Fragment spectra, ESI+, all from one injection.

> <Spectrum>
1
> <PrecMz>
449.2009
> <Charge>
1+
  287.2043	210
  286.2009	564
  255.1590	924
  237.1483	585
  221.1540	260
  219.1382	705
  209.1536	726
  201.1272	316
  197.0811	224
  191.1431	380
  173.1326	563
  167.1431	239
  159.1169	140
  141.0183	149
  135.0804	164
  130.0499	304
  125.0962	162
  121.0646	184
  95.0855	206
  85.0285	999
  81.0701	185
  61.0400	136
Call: Ion C20H33O11+, likely [M+H]+ of C20H32O11; structure open. Elutes at 3.0 min.
Assigned peaks: m/z 81.0701 C6H9+; m/z 85.0285 C4H5O2+; m/z 95.0855 C7H11+; m/z 121.0646 C8H9O+; m/z 125.0962 C8H13O+; m/z 135.0804 C9H11O+; m/z 141.0183 C6H5O4+; m/z 159.1169 C12H15+; m/z 167.1431 C11H19O+; m/z 173.1326 C13H17+; m/z 191.1431 C13H19O+; m/z 197.0811 C10H13O4+; m/z 201.1272 C14H17O+; m/z 209.1536 C13H21O2+; m/z 219.1382 C14H19O2+; m/z 221.1540 C14H21O2+; m/z 237.1483 C14H21O3+; m/z 255.1590 C14H23O4+ loss of C6H10O7

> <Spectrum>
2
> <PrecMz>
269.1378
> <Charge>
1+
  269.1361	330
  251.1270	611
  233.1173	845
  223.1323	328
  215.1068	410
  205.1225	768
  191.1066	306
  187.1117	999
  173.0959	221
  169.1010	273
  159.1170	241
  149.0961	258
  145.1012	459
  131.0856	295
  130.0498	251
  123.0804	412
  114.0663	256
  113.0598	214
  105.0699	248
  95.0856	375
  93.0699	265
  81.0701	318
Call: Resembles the [M+H-H2O]+ spectrum of Dihydroartemisinin (CC1CCC2C(C)C(O)OC3OC4(C)CCC1C32OO4, m/z 267.1591); the precursor differs by +O -CH2. That gives C14H21O5+. Treat the relationship as a lead only. Elutes at 3.1 min.
Assigned peaks: m/z 81.0701 C6H9+ loss of C8H12O5; m/z 93.0699 C7H9+ loss of C7H12O5; m/z 95.0856 C7H11+ loss of C7H10O5; m/z 105.0699 C8H9+ loss of C6H12O5; m/z 123.0804 C8H11O+ loss of C6H10O4; m/z 131.0856 C10H11+ loss of C4H10O5; m/z 145.1012 C11H13+ loss of C3H8O5; m/z 149.0961 C10H13O+ loss of C4H8O4; m/z 173.0959 C12H13O+ loss of C2H8O4; m/z 187.1117 C13H15O+ loss of CH6O4; m/z 191.1066 C12H15O2+ loss of C2H6O3; m/z 205.1225 C13H17O2+ loss of CH2O2 + H2O; m/z 215.1068 C14H15O2+ loss of 3 H2O; m/z 223.1323 C13H19O3+ loss of CH2O2; m/z 233.1173 C14H17O3+ loss of 2 H2O; m/z 251.1270 C14H19O4+ loss of H2O; m/z 269.1361 C14H21O5+ (precursor)

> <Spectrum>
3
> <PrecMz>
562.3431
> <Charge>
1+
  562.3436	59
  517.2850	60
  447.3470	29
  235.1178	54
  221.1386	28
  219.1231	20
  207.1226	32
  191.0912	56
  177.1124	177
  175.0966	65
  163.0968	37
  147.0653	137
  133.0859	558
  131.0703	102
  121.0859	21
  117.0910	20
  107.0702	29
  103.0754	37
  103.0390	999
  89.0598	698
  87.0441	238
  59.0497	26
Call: Ion C24H52NO13+, likely [M+NH4]+ of C24H48O13; structure open. Likely class: Carboxylic acids and derivatives. Elutes at 2.9 min.
Assigned peaks: m/z 87.0441 C4H7O2+; m/z 89.0598 C4H9O2+; m/z 103.0390 C4H7O3+; m/z 131.0703 C6H11O3+; m/z 133.0859 C6H13O3+; m/z 147.0653 C6H11O4+; m/z 175.0966 C8H15O4+; m/z 177.1124 C8H17O4+; m/z 191.0912 C8H15O5+; m/z 235.1178 C10H19O6+; m/z 517.2850 C22H45O13+ loss of C2H7N; m/z 562.3436 C24H52NO13+ (precursor)
Candidates for C24H48O13 [M+NH4]+, with the chance of each: 0.19 CCOC(=O)COCCOCCOCCOCCOCCOCCOCCOCCOCCOCCO (in silico); 0.03 COC(=O)CCOCCOCCOCCOCCOCCOCCOCCOCCOCCOCCO; 0.78 other

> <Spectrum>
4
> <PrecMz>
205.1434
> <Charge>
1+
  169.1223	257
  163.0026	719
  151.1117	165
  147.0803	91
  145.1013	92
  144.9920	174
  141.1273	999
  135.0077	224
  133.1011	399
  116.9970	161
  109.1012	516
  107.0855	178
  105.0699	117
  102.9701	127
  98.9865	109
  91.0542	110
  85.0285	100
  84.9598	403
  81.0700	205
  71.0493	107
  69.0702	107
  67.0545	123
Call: Ion C10H21O4+, likely [M+H]+ of C10H20O4; structure open. Elutes at 2.9 min.
Assigned peaks: m/z 67.0545 C5H7+ loss of C5H14O4; m/z 69.0702 C5H9+ loss of C5H12O4; m/z 71.0493 C4H7O+ loss of C6H14O3; m/z 81.0700 C6H9+ loss of C4H12O4; m/z 85.0285 C4H5O2+ loss of C6H16O2; m/z 91.0542 C7H7+ loss of C3H14O4; m/z 105.0699 C8H9+ loss of C2H12O4; m/z 107.0855 C8H11+ loss of C2H10O4; m/z 109.1012 C8H13+ loss of C2H8O4; m/z 133.1011 C10H13+ loss of H8O4; m/z 141.1273 C9H17O+ loss of CH2O2 + H2O; m/z 151.1117 C10H15O+ loss of 3 H2O; m/z 169.1223 C10H17O2+ loss of 2 H2O

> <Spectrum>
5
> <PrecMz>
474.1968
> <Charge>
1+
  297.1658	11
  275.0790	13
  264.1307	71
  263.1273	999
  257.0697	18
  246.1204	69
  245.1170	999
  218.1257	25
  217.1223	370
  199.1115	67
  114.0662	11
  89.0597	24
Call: Ion C21H32NO11+, likely [M+NH4]+ of C21H28O11; structure open. Elutes at 2.9 min.
Assigned peaks: m/z 199.1115 C14H15O+; m/z 217.1223 C14H17O2+; m/z 245.1170 C15H17O3+; m/z 263.1273 C15H19O4+

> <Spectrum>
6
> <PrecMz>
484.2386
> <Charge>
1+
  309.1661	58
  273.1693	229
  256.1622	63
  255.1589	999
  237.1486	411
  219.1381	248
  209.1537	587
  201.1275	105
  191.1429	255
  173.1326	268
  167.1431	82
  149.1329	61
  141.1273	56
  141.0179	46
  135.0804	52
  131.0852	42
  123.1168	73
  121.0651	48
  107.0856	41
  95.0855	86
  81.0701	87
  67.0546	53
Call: Ion C20H38NO12+, likely [M+NH4]+ of C20H34O12; structure open. Likely class: Fatty Acyls. Elutes at 3.0 min.
Assigned peaks: m/z 67.0546 C5H7+; m/z 81.0701 C6H9+; m/z 95.0855 C7H11+; m/z 107.0856 C8H11+; m/z 121.0651 C8H9O+; m/z 123.1168 C9H15+; m/z 131.0852 C10H11+; m/z 135.0804 C9H11O+; m/z 141.0179 C6H5O4+; m/z 141.1273 C9H17O+; m/z 149.1329 C11H17+; m/z 167.1431 C11H19O+; m/z 173.1326 C13H17+; m/z 191.1429 C13H19O+; m/z 201.1275 C14H17O+; m/z 209.1537 C13H21O2+; m/z 219.1381 C14H19O2+; m/z 237.1486 C14H21O3+; m/z 255.1589 C14H23O4+; m/z 273.1693 C14H25O5+

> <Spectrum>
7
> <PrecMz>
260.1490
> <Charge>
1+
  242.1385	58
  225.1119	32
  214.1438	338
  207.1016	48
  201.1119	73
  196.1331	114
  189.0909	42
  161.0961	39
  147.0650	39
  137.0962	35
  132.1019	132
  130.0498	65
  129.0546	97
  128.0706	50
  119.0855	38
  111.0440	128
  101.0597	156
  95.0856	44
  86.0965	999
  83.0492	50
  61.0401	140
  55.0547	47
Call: Ion C12H22NO5+, likely [M+H]+ of C12H21NO5; structure open. Likely class: Carboxylic acids and derivatives. Elutes at 3.0 min.
Assigned peaks: m/z 55.0547 C4H7+; m/z 83.0492 C5H7O+ loss of C7H15NO4; m/z 86.0965 C5H12N+ loss of C7H10O5; m/z 95.0856 C7H11+ loss of C5H11NO5; m/z 101.0597 C5H9O2+ loss of C7H13NO3; m/z 111.0440 C6H7O2+ loss of C6H15NO3; m/z 128.0706 C6H10NO2+ loss of C6H12O3; m/z 129.0546 C6H9O3+ loss of C6H13NO2; m/z 130.0498 C5H8NO3+ loss of C7H14O2; m/z 132.1019 C6H14NO2+ loss of C6H8O3; m/z 189.0909 C12H13O2+ loss of H9NO3; m/z 196.1331 C11H18NO2+ loss of CH2O2 + H2O; m/z 201.1119 C10H17O4+ loss of C2H5NO; m/z 207.1016 C12H15O3+ loss of 2 H2O + NH3; m/z 214.1438 C11H20NO3+ loss of CH2O2; m/z 242.1385 C12H20NO4+ loss of H2O
Candidates for C12H21NO5 [M+H]+, with the chance of each: 0.05 6-[(1-carboxy-3-methylbutyl)amino]-6-oxohexanoic acid, CC(C)CC(NC(=O)CCCCC(=O)O)C(=O)O (in silico); 0.05 CCC(C)C(NC(=O)CCCCC(=O)O)C(=O)O (in silico); 0.90 other

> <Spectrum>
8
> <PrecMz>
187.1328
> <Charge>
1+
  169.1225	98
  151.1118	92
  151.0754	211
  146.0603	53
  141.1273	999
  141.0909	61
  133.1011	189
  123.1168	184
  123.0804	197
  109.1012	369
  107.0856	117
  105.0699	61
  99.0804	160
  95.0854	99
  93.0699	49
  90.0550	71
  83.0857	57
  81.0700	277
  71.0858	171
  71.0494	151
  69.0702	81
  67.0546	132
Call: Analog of 3-hydroxy-8-undecenoic acid (CCC=CCCCCC(O)CC(=O)O); mass difference -14.0157, -CH2. Formula C10H18O3, [M+H]+. The link is tentative. Elutes at 2.9 min.
Assigned peaks: m/z 67.0546 C5H7+ loss of C5H12O3; m/z 69.0702 C5H9+ loss of C5H10O3; m/z 71.0494 C4H7O+ loss of C6H12O2; m/z 71.0858 C5H11+ loss of C5H8O3; m/z 81.0700 C6H9+ loss of C4H10O3; m/z 83.0857 C6H11+ loss of C4H8O3; m/z 93.0699 C7H9+ loss of C3H10O3; m/z 95.0854 C7H11+ loss of C3H8O3; m/z 105.0699 C8H9+ loss of C2H10O3; m/z 107.0856 C8H11+ loss of C2H8O3; m/z 109.1012 C8H13+ loss of C2H6O3; m/z 123.0804 C8H11O+ loss of C2H8O2; m/z 123.1168 C9H15+ loss of CH2O2 + H2O; m/z 133.1011 C10H13+ loss of 3 H2O; m/z 141.1273 C9H17O+ loss of CH2O2; m/z 151.1118 C10H15O+ loss of 2 H2O; m/z 169.1225 C10H17O2+ loss of H2O

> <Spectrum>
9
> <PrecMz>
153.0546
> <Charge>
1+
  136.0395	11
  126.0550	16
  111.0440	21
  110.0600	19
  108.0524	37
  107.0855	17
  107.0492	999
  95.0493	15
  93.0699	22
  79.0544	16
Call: Composition C8H9O3+; not identified further. Elutes at 2.9 min.
Assigned peaks: m/z 107.0492 C7H7O+ loss of CH2O2

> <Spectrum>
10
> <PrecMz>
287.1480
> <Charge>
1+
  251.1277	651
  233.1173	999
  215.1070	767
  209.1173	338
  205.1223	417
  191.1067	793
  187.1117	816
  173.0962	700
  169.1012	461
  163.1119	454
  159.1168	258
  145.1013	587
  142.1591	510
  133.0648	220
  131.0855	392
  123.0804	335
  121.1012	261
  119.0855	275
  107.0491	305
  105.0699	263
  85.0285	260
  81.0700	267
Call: Ion C14H23O6+, likely [M+H]+ of C14H22O6; structure open. Elutes at 3.0 min.
Assigned peaks: m/z 81.0700 C6H9+; m/z 85.0285 C4H5O2+; m/z 105.0699 C8H9+ loss of C6H14O6; m/z 107.0491 C7H7O+ loss of C7H16O5; m/z 119.0855 C9H11+ loss of C5H12O6; m/z 121.1012 C9H13+ loss of C5H10O6; m/z 123.0804 C8H11O+ loss of C6H12O5; m/z 131.0855 C10H11+ loss of C4H12O6; m/z 133.0648 C9H9O+ loss of C5H14O5; m/z 145.1013 C11H13+ loss of C3H10O6; m/z 159.1168 C12H15+ loss of C2H8O6; m/z 163.1119 C11H15O+ loss of C3H8O5; m/z 169.1012 C13H13+ loss of CH10O6; m/z 173.0962 C12H13O+ loss of C2H10O5; m/z 187.1117 C13H15O+ loss of CH8O5; m/z 191.1067 C12H15O2+ loss of C2H8O4; m/z 205.1223 C13H17O2+ loss of CH6O4; m/z 209.1173 C12H17O3+ loss of C2H6O3; m/z 215.1070 C14H15O2+ loss of H8O4; m/z 233.1173 C14H17O3+ loss of 3 H2O; m/z 251.1277 C14H19O4+ loss of 2 H2O

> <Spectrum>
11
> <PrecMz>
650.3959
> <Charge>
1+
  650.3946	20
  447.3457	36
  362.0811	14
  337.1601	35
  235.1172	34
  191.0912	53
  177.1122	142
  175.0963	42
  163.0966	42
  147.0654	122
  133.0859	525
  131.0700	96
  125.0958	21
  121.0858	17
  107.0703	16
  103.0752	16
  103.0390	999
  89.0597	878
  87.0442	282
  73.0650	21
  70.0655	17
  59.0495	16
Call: Ion C28H60NO15+, likely [M+NH4]+ of C28H56O15; structure open. Likely class: Carboxylic acids and derivatives. Elutes at 3.1 min.
Assigned peaks: m/z 87.0442 C4H7O2+; m/z 89.0597 C4H9O2+; m/z 103.0390 C4H7O3+; m/z 131.0700 C6H11O3+; m/z 133.0859 C6H13O3+; m/z 147.0654 C6H11O4+; m/z 163.0966 C7H15O4+; m/z 175.0963 C8H15O4+; m/z 177.1122 C8H17O4+; m/z 191.0912 C8H15O5+; m/z 650.3946 C28H60NO15+ (precursor)
Candidates for C28H56O15 [M+NH4]+, with the chance of each: 0.06 CCOC(=O)COCCOCCOCCOCCOCCOCCOCCOCCOCCOCCOCCOCCO (in silico); 0.04 COC(=O)CCOCCOCCOCCOCCOCCOCCOCCOCCOCCOCCOCCOCCO; 0.90 other

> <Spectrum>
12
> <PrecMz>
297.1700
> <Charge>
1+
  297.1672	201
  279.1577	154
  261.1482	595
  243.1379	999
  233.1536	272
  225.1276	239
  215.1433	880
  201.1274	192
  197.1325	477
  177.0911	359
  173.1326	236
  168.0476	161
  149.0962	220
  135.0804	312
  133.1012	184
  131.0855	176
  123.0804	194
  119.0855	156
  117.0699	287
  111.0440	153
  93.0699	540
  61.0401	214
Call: Composition C16H25O5+; not identified further. Elutes at 3.1 min.
Assigned peaks: m/z 93.0699 C7H9+; m/z 111.0440 C6H7O2+ loss of C10H18O3; m/z 117.0699 C9H9+ loss of C7H16O5; m/z 119.0855 C9H11+ loss of C7H14O5; m/z 123.0804 C8H11O+ loss of C8H14O4; m/z 131.0855 C10H11+ loss of C6H14O5; m/z 133.1012 C10H13+ loss of C6H12O5; m/z 135.0804 C9H11O+ loss of C7H14O4; m/z 149.0962 C10H13O+ loss of C6H12O4; m/z 173.1326 C13H17+ loss of C3H8O5; m/z 177.0911 C11H13O2+ loss of C5H12O3; m/z 197.1325 C15H17+ loss of CH8O5; m/z 201.1274 C14H17O+ loss of C2H8O4; m/z 215.1433 C15H19O+ loss of CH6O4; m/z 225.1276 C16H17O+ loss of H8O4; m/z 233.1536 C15H21O2+ loss of CH2O2 + H2O; m/z 243.1379 C16H19O2+ loss of 3 H2O; m/z 261.1482 C16H21O3+ loss of 2 H2O; m/z 279.1577 C16H23O4+ loss of H2O; m/z 297.1672 C16H25O5+ (precursor)

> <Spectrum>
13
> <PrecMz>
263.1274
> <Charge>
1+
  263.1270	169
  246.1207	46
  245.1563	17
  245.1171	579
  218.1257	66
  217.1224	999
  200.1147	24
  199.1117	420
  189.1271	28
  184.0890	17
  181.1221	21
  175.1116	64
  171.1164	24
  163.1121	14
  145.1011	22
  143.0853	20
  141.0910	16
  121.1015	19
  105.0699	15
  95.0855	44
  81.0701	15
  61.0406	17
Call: Level 3: related to the [M+H]+ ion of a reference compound, CC(C(=O)O)=C1CCC2(C)CCC(O)C(C)C2C1=O, with -H4 (-4.0313 Da). Ion C15H19O4+, neutral C15H18O4. Most simply four fewer hydrogens (two more double bonds or rings), position undetermined. The formula is firmer than the structure. Elutes at 2.9 min.
Assigned peaks: m/z 81.0701 C6H9+ loss of C9H10O4; m/z 95.0855 C7H11+ loss of C8H8O4; m/z 105.0699 C8H9+ loss of C7H10O4; m/z 121.1015 C9H13+ loss of C6H6O4; m/z 143.0853 C11H11+ loss of C4H8O4; m/z 145.1011 C11H13+ loss of C4H6O4; m/z 171.1164 C13H15+ loss of C2H4O4; m/z 175.1116 C12H15O+ loss of C3H4O3; m/z 189.1271 C13H17O+ loss of C2H2O3; m/z 199.1117 C14H15O+ loss of CH2O2 + H2O; m/z 217.1224 C14H17O2+ loss of CH2O2; m/z 245.1171 C15H17O3+ loss of H2O; m/z 263.1270 C15H19O4+ (precursor)

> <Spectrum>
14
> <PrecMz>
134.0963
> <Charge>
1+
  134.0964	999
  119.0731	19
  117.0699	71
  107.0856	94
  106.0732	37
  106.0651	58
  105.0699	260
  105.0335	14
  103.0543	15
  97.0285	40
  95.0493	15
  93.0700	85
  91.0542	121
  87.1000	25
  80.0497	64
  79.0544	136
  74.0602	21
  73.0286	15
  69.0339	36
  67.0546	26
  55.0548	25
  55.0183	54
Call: Composition C9H12N+; not identified further. May be an in-source fragment. Elutes at 3.0 min.
Assigned peaks: m/z 55.0548 C4H7+ loss of C5H5N; m/z 67.0546 C5H7+ loss of C4H5N; m/z 79.0544 C6H7+ loss of C3H5N; m/z 80.0497 C5H6N+ loss of C4H6; m/z 91.0542 C7H7+ loss of C2H5N; m/z 93.0700 C7H9+ loss of C2H3N; m/z 103.0543 C8H7+ loss of CH5N; m/z 105.0699 C8H9+ loss of CH3N; m/z 106.0651 C7H8N+ loss of C2H4; m/z 107.0856 C8H11+ loss of HCN; m/z 117.0699 C9H9+ loss of NH3; m/z 134.0964 C9H12N+ (precursor)

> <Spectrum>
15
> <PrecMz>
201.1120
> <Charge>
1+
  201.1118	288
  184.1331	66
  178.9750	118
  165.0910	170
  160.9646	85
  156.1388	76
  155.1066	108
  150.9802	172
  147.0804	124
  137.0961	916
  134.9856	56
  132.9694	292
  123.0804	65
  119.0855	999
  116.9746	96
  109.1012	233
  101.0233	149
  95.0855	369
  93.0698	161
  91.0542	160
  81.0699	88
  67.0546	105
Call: Composition C10H17O4+; not identified further. May be an in-source fragment. Elutes at 3.0 min.
Assigned peaks: m/z 67.0546 C5H7+ loss of C5H10O4; m/z 81.0699 C6H9+ loss of C4H8O4; m/z 91.0542 C7H7+ loss of C3H10O4; m/z 93.0698 C7H9+ loss of C3H8O4; m/z 95.0855 C7H11+ loss of C3H6O4; m/z 101.0233 C4H5O3+ loss of C6H12O; m/z 109.1012 C8H13+ loss of C2H4O4; m/z 119.0855 C9H11+ loss of CH6O4; m/z 123.0804 C8H11O+ loss of C2H6O3; m/z 137.0961 C9H13O+ loss of CH2O2 + H2O; m/z 147.0804 C10H11O+ loss of 3 H2O; m/z 155.1066 C9H15O2+ loss of CH2O2; m/z 165.0910 C10H13O2+ loss of 2 H2O; m/z 201.1118 C10H17O4+ (precursor)

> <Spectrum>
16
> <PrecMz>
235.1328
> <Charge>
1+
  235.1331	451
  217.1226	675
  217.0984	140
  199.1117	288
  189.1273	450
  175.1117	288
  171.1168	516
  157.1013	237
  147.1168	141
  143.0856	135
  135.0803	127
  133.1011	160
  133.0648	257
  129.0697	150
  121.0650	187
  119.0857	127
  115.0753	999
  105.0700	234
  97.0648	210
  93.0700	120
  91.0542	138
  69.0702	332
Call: Composition C14H19O3+; not identified further. Elutes at 2.9 min.
Assigned peaks: m/z 69.0702 C5H9+ loss of C9H10O3; m/z 91.0542 C7H7+ loss of C7H12O3; m/z 93.0700 C7H9+ loss of C7H10O3; m/z 97.0648 C6H9O+ loss of C8H10O2; m/z 105.0700 C8H9+ loss of C6H10O3; m/z 115.0753 C6H11O2+ loss of C8H8O; m/z 119.0857 C9H11+ loss of C5H8O3; m/z 121.0650 C8H9O+ loss of C6H10O2; m/z 129.0697 C10H9+ loss of C4H10O3; m/z 133.0648 C9H9O+ loss of C5H10O2; m/z 133.1011 C10H13+ loss of C4H6O3; m/z 135.0803 C9H11O+ loss of C5H8O2; m/z 143.0856 C11H11+ loss of C3H8O3; m/z 147.1168 C11H15+ loss of C3H4O3; m/z 157.1013 C12H13+ loss of C2H6O3; m/z 171.1168 C13H15+ loss of CH2O2 + H2O; m/z 175.1117 C12H15O+ loss of C2H4O2; m/z 189.1273 C13H17O+ loss of CH2O2; m/z 199.1117 C14H15O+ loss of 2 H2O; m/z 217.1226 C14H17O2+ loss of H2O; m/z 235.1331 C14H19O3+ (precursor)

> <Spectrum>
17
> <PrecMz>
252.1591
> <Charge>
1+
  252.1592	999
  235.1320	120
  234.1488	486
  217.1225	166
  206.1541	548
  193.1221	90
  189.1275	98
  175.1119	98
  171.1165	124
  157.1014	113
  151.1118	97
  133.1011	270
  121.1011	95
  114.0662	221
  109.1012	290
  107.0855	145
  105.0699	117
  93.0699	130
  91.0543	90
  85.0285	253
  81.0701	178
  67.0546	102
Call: Composition C14H22NO3+; not identified further. Elutes at 3.0 min.
Assigned peaks: m/z 67.0546 C5H7+ loss of C9H15NO3; m/z 81.0701 C6H9+ loss of C8H13NO3; m/z 85.0285 C4H5O2+ loss of C10H17NO; m/z 91.0543 C7H7+ loss of C7H15NO3; m/z 93.0699 C7H9+ loss of C7H13NO3; m/z 105.0699 C8H9+ loss of C6H13NO3; m/z 107.0855 C8H11+ loss of C6H11NO3; m/z 109.1012 C8H13+ loss of C6H9NO3; m/z 121.1011 C9H13+ loss of C5H9NO3; m/z 133.1011 C10H13+ loss of C4H9NO3; m/z 151.1118 C10H15O+ loss of C4H7NO2; m/z 157.1014 C12H13+ loss of C2H9NO3; m/z 171.1165 C13H15+ loss of CH7NO3; m/z 175.1119 C12H15O+ loss of C2H7NO2; m/z 189.1275 C13H17O+ loss of CH5NO2; m/z 193.1221 C12H17O2+ loss of C2H5NO; m/z 206.1541 C13H20NO+ loss of CH2O2; m/z 217.1225 C14H17O2+ loss of H2O + NH3; m/z 234.1488 C14H20NO2+ loss of H2O; m/z 235.1320 C14H19O3+ loss of NH3; m/z 252.1592 C14H22NO3+ (precursor)

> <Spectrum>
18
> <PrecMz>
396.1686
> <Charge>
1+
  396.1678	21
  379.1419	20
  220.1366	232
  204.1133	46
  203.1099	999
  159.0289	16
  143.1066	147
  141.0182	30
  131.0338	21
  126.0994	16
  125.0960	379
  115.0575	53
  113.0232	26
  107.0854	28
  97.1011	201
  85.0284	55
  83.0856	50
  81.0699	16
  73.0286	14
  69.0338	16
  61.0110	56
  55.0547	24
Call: Tentative composition C16H30NO8S+. Elutes at 3.0 min.
Assigned peaks: m/z 61.0110 C2H5S+; m/z 83.0856 C6H11+; m/z 85.0284 C4H5O2+; m/z 97.1011 C7H13+; m/z 115.0575 C6H11S+; m/z 125.0960 C8H13O+; m/z 143.1066 C8H15O2+; m/z 203.1099 C10H19O2S+ loss of C6H11NO6; m/z 220.1366 C10H22NO2S+ loss of C6H8O6; m/z 396.1678 C16H30NO8S+ (precursor)

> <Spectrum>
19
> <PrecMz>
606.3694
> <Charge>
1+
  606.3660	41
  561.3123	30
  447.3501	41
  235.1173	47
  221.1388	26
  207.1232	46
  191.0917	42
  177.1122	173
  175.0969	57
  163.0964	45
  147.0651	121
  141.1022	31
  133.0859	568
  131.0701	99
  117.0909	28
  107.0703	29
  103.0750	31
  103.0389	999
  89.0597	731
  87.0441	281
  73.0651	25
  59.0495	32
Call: Ion C26H56NO14+, likely [M+NH4]+ of C26H52O14; structure open. Elutes at 3.0 min.
Assigned peaks: m/z 87.0441 C4H7O2+; m/z 89.0597 C4H9O2+; m/z 103.0389 C4H7O3+; m/z 131.0701 C6H11O3+; m/z 133.0859 C6H13O3+; m/z 147.0651 C6H11O4+; m/z 163.0964 C7H15O4+; m/z 175.0969 C8H15O4+; m/z 177.1122 C8H17O4+; m/z 191.0917 C8H15O5+; m/z 207.1232 C9H19O5+; m/z 235.1173 C10H19O6+; m/z 606.3660 C26H56NO14+ (precursor)
Candidates for C26H52O14 [M+NH4]+, with the chance of each: 0.11 CCOC(=O)COCCOCCOCCOCCOCCOCCOCCOCCOCCOCCOCCO (in silico); 0.06 COC(=O)CCOCCOCCOCCOCCOCCOCCOCCOCCOCCOCCOCCO; 0.83 other

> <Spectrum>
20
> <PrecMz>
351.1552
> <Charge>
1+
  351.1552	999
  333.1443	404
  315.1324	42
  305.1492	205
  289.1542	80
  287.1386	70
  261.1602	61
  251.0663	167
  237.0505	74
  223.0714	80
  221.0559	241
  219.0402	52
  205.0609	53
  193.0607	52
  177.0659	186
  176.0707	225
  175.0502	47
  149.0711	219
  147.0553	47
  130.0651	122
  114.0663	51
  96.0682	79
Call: Composition C17H23N2O6+; not identified further. Elutes at 3.0 min.
Assigned peaks: m/z 130.0651 C9H8N+; m/z 147.0553 C8H7N2O+; m/z 149.0711 C8H9N2O+; m/z 175.0502 C9H7N2O2+ loss of C8H16O4; m/z 176.0707 C10H10NO2+ loss of C7H13NO4; m/z 177.0659 C9H9N2O2+ loss of C8H14O4; m/z 193.0607 C9H9N2O3+ loss of C8H14O3; m/z 205.0609 C10H9N2O3+ loss of C7H14O3; m/z 219.0402 C10H7N2O4+ loss of C7H16O2; m/z 221.0559 C10H9N2O4+ loss of C7H14O2; m/z 223.0714 C10H11N2O4+ loss of C7H12O2; m/z 237.0505 C10H9N2O5+ loss of C7H14O; m/z 251.0663 C11H11N2O5+ loss of C6H12O; m/z 261.1602 C15H21N2O2+ loss of C2H2O4; m/z 287.1386 C16H19N2O3+ loss of CH2O2 + H2O; m/z 289.1542 C16H21N2O3+ loss of CH2O3; m/z 305.1492 C16H21N2O4+ loss of CH2O2; m/z 315.1324 C17H19N2O4+ loss of 2 H2O; m/z 333.1443 C17H21N2O5+ loss of H2O; m/z 351.1552 C17H23N2O6+ (precursor)

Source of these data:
Sample origin: Homo sapiens
Instrument: Q Exactive
Preparation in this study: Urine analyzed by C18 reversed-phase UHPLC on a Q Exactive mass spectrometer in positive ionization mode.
Material: urine
Clinical group: healthy
Method: C18 RP-UHPLC positive mode, Q Exactive
Project: SEED Grants - - Urine
